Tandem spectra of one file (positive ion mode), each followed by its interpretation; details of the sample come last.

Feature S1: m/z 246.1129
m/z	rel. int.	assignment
109.065	1.00	C7H9O+
217.086	0.92	C13H13O3+
169.086	0.84	C9H13O3+
203.107	0.81	C13H15O2+
218.118	0.79	C13H16NO2+
201.091	0.57	C13H13O2+
246.111	0.49	precursor
123.081	0.38
149.060	0.38	C9H9O2+
176.071	0.36	C10H10NO2+
191.107	0.35	C12H15O2+
193.123	0.29
101.060	0.29	C5H9O2+
124.087	0.25
Which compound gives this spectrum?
The ion is C14H16NO3+. Eluted at 3.4 min.

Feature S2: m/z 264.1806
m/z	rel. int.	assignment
59.050	1.00	C3H7O+
69.070	0.60	C5H9+
101.060	0.54	C5H9O2+
73.065	0.44	C4H9O+
169.086	0.28	C9H13O3+
79.054	0.27	C6H7+
111.081	0.23	C7H11O+
123.081	0.22
97.065	0.22	C6H9O+
179.082	0.20
81.070	0.17	C6H9+
55.055	0.16	C4H7+
99.080	0.15	C6H11O+
113.060	0.12	C6H9O2+
What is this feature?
Likely formula C12H22O5 ([M+NH4]+, ion C12H26NO5+). Eluted at 3.6 min.

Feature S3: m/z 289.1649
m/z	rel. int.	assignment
169.086	1.00	C9H13O3+
97.065	0.60	C6H9O+
95.086	0.43	C7H11+
113.060	0.42	C6H9O2+
127.075	0.41	C7H11O2+
99.045	0.37	C5H7O2+
101.059	0.34	C5H9O2+
123.081	0.33
121.101	0.21	C9H13+
139.112	0.21	C9H15O+
167.107	0.20	C10H15O2+
227.128	0.20	C12H19O4+
111.080	0.19	C7H11O+
59.050	0.19	C3H7O+
What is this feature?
The ion is C14H25O6+. Eluted at 3.6 min.

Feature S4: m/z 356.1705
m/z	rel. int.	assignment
303.123	1.00	C17H19O5+
179.071	0.84	C10H11O3+
275.128	0.48	C16H19O4+
261.112	0.38	C15H17O4+
304.126	0.13
153.091	0.10	C9H13O2+
123.081	0.09
155.070	0.08	C8H11O3+
97.065	0.08	C6H9O+
109.065	0.06	C7H9O+
107.967	0.05
74.097	0.05
111.044	0.05	C6H7O2+
321.133	0.05	C17H21O6+
What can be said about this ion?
Likely formula C17H22O7 ([M+NH4]+, ion C17H26NO7+). Eluted at 3.9 min.

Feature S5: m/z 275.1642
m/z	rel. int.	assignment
233.117	1.00	C14H17O3+
230.167	0.58	C16H22O+•
231.174	0.41	C16H23O+
191.070	0.17	C11H11O3+
189.128	0.13	C13H17O+
111.081	0.12	C7H11O+
113.060	0.11	C6H9O2+
215.107	0.10	C14H15O2+
215.143	0.09	C15H19O+
101.060	0.08	C5H9O2+
193.123	0.08	C12H17O2+
233.153	0.08	C15H21O2+
211.133	0.08	C12H19O3+
188.121	0.07
Identity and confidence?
The ion is C17H23O3+. Eluted at 5.3 min.

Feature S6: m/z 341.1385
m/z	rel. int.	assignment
163.076	1.00	C10H11O2+
105.034	0.64	C7H5O+
97.065	0.07	C6H9O+
123.081	0.07
289.217	0.06
111.081	0.05	C7H11O+
95.085	0.05	C7H11+
183.063	0.04
164.079	0.04
123.042	0.04
What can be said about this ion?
The ion is C20H21O5+. Likely class: Benzene and substituted derivatives. Eluted at 5.3 min.

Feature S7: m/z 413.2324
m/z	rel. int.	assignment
263.128	1.00	C15H19O4+
395.222	0.12	C25H31O4+
264.132	0.10
245.117	0.05	C15H17O3+
Annotation?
The ion is C25H33O5+. Eluted at 5.4 min.

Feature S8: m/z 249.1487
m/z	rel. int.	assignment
249.149	1.00	precursor
165.091	0.43	C10H13O2+
164.921	0.27
203.143	0.22	C14H19O+
161.133	0.21	C12H17+
189.091	0.20	C12H13O2+
97.065	0.20	C6H9O+
161.096	0.17	C11H13O+
71.049	0.14	C4H7O+
93.070	0.12	C7H9+
137.097	0.12	C9H13O+
145.102	0.10	C11H13+
207.139	0.10	C13H19O2+
179.107	0.10	C11H15O2+
What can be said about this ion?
The ion is C15H21O3+. Eluted at 5.4 min.

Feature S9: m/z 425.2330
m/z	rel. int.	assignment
257.117	1.00	C16H17O3+
217.086	0.43	C13H13O3+
199.076	0.27	C13H11O2+
215.071	0.17	C13H11O3+
213.091	0.14	C14H13O2+
275.129	0.13	C16H19O4+
258.121	0.10
231.102	0.06	C14H15O3+
229.123	0.04	C15H17O2+
407.222	0.04	C26H31O4+
Identity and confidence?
The ion is C26H33O5+. Eluted at 5.5 min.

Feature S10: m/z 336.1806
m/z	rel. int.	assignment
259.133	1.00	C16H19O3+
287.128	0.70	C17H19O4+
231.138	0.39	C15H19O2+
97.065	0.33	C6H9O+
123.081	0.29
101.060	0.23	C5H9O2+
241.123	0.21	C16H17O2+
209.081	0.18	C11H13O4+
115.076	0.18	C6H11O2+
217.123	0.14	C14H17O2+
125.060	0.13	C7H9O2+
301.143	0.13	C18H21O4+
191.071	0.13	C11H11O3+
217.086	0.12	C13H13O3+
Identity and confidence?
Likely formula C18H22O5 ([M+NH4]+, ion C18H26NO5+). Eluted at 5.6 min.

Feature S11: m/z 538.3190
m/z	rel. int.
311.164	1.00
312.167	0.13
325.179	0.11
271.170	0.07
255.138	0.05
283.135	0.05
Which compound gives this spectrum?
Not annotated. Eluted at 6.6 min.

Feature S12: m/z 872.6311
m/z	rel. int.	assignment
309.279	1.00	C20H37O2+
89.060	0.33	C4H9O2+
133.086	0.14	C6H13O3+
310.283	0.10
Annotation?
Likely formula C44H86O15 ([M+NH4]+, ion C44H90NO15+). Eluted at 7.4 min.
Ranked candidates for C44H86O15 [M+NH4]+: CCCCCCCCC=CCCCCCCCC(=O)OCCOCCOCCOCCOCCOCCOCCOCCOCCOCCOCCOCCOCCO (in silico) 0.20 | other 0.80

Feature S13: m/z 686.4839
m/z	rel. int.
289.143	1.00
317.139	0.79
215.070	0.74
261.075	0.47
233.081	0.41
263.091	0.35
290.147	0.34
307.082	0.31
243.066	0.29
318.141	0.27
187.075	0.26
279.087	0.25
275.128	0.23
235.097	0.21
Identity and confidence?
No confident match or formula. Eluted at 8.0 min.

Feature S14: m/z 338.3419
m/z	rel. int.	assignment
338.342	1.00	precursor
100.076	0.39	C5H10NO+
83.086	0.37	C6H11+
97.101	0.35	C7H13+
81.070	0.33	C6H9+
95.086	0.31	C7H11+
69.070	0.28	C5H9+
256.263	0.24
184.889	0.21
57.070	0.20	C4H9+
135.117	0.20	C10H15+
71.086	0.19	C5H11+
111.117	0.18	C8H15+
121.101	0.18	C9H13+
Best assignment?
Tentative: FA 22:1 amide (C22H43NO, [M+H]+). Class: fatty acid amide. Eluted at 8.0 min.

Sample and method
Sample origin: Homo sapiens
Acquired on: Q Exactive
Preparation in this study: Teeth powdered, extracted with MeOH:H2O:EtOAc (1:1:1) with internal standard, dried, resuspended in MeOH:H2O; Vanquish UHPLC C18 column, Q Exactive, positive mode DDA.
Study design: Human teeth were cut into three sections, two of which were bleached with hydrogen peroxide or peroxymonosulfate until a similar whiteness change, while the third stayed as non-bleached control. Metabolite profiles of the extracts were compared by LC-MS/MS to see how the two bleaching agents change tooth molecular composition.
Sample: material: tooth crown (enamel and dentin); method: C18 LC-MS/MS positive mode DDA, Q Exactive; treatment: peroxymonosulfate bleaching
Dataset: phase 3 300 human teeth samples
Accession: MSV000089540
